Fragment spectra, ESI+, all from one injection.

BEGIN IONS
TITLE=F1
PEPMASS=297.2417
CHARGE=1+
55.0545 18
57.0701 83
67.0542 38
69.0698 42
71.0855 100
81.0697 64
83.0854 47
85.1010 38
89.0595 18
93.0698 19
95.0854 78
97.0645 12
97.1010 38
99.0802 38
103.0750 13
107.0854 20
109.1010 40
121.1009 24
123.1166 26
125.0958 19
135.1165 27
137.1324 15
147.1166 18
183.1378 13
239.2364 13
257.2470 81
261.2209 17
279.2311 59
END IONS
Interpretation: The ion is C18H33O3+. Confidence 1.00. RT 8 s.
Peak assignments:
55.0545 C4H7+
57.0701 C4H9+
67.0542 C5H7+
69.0698 C5H9+
71.0855 C5H11+
81.0697 C6H9+
83.0854 C6H11+
85.1010 C6H13+
93.0698 C7H9+
95.0854 C7H11+
97.0645 C6H9O+
97.1010 C7H13+
99.0802 C6H11O+
103.0750 C5H11O2+
107.0854 C8H11+
109.1010 C8H13+
123.1166 C9H15+
125.0958 C8H13O+
135.1165 C10H15+
137.1324 C10H17+
147.1166 C11H15+
183.1378 C11H19O2+
239.2364 C16H31O+
261.2209 C18H29O+
279.2311 C18H31O2+

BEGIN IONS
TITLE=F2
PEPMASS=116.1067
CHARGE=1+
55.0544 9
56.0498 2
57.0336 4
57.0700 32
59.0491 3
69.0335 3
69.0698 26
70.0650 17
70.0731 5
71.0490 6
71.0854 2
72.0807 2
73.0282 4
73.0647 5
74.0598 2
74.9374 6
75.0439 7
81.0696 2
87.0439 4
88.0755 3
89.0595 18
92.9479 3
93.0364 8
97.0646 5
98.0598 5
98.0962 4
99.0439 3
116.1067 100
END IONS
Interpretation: The ion is C6H14NO+. Confidence 1.00. RT 8 s.
Peak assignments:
55.0544 C4H7+
56.0498 C3H6N+
57.0336 C3H5O+
57.0700 C4H9+
59.0491 C3H7O+
69.0698 C5H9+
70.0650 C4H8N+
71.0490 C4H7O+
71.0854 C5H11+
72.0807 C4H10N+
73.0647 C4H9O+
74.0598 C3H8NO+
81.0696 C6H9+
88.0755 C4H10NO+
98.0962 C6H12N+
116.1067 C6H14NO+ precursor

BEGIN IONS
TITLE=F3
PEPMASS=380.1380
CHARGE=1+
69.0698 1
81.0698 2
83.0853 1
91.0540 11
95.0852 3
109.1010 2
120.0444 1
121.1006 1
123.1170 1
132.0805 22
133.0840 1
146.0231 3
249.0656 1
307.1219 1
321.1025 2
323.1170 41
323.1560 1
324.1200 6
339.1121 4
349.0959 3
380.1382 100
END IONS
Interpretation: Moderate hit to Benzomalvin B, CN1C(=O)c2ccccc2-n2c(nc3ccccc3c2=O)C1=Cc1ccccc1; C24H17N3O2 as [M+H]+. The formula is firmer than the structure. Class: Organoheterocyclic compounds / Pyrimidodiazepines. RT 8 s.
Peak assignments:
91.0540 C7H7+
120.0444 C7H6NO+
132.0805 C9H10N+
249.0656 C15H9N2O2+
307.1219 C22H15N2+
321.1025 C22H13N2O+
323.1170 C22H15N2O+
339.1121 C22H15N2O2+
349.0959 C23H13N2O2+
380.1382 C24H18N3O2+ precursor

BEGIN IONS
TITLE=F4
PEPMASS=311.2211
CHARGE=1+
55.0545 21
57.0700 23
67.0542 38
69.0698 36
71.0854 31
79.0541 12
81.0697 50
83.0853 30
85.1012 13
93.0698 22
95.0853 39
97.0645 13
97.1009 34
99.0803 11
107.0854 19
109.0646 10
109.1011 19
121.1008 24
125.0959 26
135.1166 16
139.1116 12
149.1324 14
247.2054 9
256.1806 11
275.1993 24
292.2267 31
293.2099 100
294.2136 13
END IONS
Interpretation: The ion is C18H31O4+. Confidence 1.00. RT 9 s.
Peak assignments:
55.0545 C4H7+
57.0700 C4H9+
67.0542 C5H7+
69.0698 C5H9+
71.0854 C5H11+
79.0541 C6H7+
81.0697 C6H9+
83.0853 C6H11+
85.1012 C6H13+
93.0698 C7H9+
95.0853 C7H11+
97.0645 C6H9O+
97.1009 C7H13+
99.0803 C6H11O+
107.0854 C8H11+
109.0646 C7H9O+
109.1011 C8H13+
125.0959 C8H13O+
135.1166 C10H15+
139.1116 C9H15O+
149.1324 C11H17+
247.2054 C17H27O+
275.1993 C18H27O2+
293.2099 C18H29O3+

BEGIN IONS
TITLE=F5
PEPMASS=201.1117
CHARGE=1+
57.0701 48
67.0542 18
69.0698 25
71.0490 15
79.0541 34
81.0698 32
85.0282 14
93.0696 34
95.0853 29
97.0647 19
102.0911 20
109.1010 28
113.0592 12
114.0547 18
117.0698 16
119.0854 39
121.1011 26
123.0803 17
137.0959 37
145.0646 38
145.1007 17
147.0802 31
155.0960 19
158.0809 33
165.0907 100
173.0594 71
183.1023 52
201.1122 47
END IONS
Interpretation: Likely formula C10H16O4 ([M+H]+, ion C10H17O4+). Confidence 0.90. RT 9 s.
Peak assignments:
57.0701 C4H9+
67.0542 C5H7+
69.0698 C5H9+
71.0490 C4H7O+
79.0541 C6H7+
81.0698 C6H9+
85.0282 C4H5O2+
93.0696 C7H9+
95.0853 C7H11+
97.0647 C6H9O+
109.1010 C8H13+
113.0592 C6H9O2+
117.0698 C9H9+
119.0854 C9H11+
123.0803 C8H11O+
137.0959 C9H13O+
147.0802 C10H11O+
165.0907 C10H13O2+
201.1122 C10H17O4+ precursor

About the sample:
Organism: Alternaria
MS platform: Q Exactive
Preparation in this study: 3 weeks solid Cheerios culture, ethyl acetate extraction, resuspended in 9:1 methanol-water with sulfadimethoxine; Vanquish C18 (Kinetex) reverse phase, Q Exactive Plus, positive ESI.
Material: fungal culture extract
Time: 3 weeks
Method: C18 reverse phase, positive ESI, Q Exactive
Extract: ethyl acetate
Data set: Chemical and Genetic Fungal Diversity
Accession: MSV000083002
